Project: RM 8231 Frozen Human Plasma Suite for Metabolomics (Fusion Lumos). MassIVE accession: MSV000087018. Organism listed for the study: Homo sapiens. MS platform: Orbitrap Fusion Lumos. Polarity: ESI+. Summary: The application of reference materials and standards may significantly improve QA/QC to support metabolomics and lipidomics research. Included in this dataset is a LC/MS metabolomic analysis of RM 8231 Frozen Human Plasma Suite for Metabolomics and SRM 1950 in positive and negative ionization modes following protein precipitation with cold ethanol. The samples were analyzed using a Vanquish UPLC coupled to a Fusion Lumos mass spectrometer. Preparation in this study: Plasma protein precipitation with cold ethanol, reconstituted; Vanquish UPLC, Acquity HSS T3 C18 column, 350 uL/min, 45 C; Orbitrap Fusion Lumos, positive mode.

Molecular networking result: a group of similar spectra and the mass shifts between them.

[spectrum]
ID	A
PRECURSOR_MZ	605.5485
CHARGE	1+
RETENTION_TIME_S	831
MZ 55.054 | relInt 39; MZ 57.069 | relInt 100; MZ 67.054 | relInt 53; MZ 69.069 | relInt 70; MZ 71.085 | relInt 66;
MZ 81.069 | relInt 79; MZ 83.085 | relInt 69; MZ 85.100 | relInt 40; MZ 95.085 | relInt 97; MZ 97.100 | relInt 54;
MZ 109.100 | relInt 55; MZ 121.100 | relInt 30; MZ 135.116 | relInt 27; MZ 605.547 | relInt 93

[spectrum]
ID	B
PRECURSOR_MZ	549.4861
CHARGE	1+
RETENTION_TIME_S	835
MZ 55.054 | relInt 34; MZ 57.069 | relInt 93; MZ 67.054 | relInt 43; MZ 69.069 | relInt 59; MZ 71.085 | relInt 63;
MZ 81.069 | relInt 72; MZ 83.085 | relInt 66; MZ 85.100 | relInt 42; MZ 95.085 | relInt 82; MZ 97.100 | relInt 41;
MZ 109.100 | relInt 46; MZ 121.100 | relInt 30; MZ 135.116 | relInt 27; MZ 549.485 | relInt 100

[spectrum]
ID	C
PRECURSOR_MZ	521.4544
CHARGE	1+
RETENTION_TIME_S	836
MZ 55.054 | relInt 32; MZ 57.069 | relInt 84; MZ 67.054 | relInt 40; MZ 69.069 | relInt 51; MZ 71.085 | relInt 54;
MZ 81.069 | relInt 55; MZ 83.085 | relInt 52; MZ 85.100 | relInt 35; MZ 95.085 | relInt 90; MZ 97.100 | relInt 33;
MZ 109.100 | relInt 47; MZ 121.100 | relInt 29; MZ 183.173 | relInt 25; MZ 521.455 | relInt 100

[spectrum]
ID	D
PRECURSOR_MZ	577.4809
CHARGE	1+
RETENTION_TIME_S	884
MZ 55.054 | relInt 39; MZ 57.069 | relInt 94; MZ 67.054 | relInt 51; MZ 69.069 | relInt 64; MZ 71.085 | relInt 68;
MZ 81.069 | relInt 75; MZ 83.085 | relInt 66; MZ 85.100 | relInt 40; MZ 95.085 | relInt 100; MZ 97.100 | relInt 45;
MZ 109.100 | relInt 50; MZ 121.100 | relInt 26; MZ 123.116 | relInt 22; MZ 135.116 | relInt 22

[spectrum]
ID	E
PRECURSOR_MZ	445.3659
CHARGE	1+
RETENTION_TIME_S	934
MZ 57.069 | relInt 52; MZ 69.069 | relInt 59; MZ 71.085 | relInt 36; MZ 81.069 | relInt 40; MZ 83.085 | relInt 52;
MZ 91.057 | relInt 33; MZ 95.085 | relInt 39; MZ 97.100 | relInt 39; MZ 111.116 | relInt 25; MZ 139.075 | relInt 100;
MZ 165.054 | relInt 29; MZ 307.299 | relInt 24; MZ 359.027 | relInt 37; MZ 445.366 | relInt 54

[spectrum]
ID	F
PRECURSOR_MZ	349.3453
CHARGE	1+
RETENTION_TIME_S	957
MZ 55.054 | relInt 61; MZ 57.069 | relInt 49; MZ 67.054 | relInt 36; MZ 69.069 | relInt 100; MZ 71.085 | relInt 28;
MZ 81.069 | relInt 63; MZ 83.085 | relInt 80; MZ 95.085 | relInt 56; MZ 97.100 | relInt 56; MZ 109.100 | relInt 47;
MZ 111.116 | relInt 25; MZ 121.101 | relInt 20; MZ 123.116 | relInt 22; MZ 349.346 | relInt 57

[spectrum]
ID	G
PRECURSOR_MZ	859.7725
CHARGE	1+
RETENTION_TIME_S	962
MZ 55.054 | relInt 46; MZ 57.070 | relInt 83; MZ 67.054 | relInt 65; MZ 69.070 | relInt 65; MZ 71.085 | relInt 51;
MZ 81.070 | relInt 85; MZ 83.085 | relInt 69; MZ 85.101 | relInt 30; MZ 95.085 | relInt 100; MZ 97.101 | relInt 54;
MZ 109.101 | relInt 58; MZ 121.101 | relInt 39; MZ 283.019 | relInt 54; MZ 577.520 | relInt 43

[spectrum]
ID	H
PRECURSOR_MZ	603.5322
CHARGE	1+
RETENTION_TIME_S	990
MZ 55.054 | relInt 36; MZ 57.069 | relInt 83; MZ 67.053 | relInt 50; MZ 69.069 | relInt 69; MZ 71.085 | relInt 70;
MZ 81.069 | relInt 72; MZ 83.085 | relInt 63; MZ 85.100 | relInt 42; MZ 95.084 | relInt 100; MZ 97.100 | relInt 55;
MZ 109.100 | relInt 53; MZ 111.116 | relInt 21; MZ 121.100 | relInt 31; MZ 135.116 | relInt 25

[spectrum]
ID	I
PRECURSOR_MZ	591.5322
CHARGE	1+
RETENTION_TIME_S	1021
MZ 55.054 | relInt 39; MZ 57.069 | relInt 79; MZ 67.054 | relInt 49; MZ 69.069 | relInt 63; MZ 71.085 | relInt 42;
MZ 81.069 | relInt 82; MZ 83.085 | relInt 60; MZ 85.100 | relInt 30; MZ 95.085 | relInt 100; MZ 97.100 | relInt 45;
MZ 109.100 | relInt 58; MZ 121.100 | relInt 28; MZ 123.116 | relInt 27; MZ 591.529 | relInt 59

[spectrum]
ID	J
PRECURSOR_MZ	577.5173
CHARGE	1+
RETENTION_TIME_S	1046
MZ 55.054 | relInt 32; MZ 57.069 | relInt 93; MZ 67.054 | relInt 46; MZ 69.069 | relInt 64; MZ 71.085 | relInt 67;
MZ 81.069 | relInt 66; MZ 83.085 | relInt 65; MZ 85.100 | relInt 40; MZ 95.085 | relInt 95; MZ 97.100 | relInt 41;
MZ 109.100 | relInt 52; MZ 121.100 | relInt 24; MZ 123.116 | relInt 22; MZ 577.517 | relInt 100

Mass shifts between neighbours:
H to A: +2.016, +H2
J to H: +26.015, +C2H2
B to A: +56.062, +C4H8
I to A: +14.016, +CH2
C to J: +56.063, +C4H8
E to J: +132.151, +C8H20O
B to D: +27.995, +CO
B to G: +310.286, +C20H38O2
F to I: +242.187, +C14H26O3

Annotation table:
H: C39H71O4+; most likely C39H72O5 as [M+H-H2O]+. No structure assigned. Class: Glycerolipids. Estimated probability 0.94.
A: The ion is C39H73O4+. Class: Glycerolipids.
J: The ion is C37H69O4+. Class: Glycerolipids.
B: The ion is C35H65O4+. Class: Glycerolipids.
I: The ion is C38H71O4+. Class: Glycerolipids.
C: The ion is C33H61O4+. Class: Glycerolipids.
E: Fragments: 139.075 C8H11O2+, 83.085 C6H11+, 69.069 C5H9+, 57.069 C4H9+. The ion is C29H49O3+. Estimated probability 0.98.
D: Fragments: 95.085 C7H11+, 57.069 C4H9+. The ion is C36H65O5+. Class: Glycerolipids. Estimated probability 0.92.
G: C55H103O6+; most likely C55H102O6 as [M+H]+. No structure assigned. Class: Glycerolipids.
F: The ion is C24H45O+. Class: Fatty Acyls.
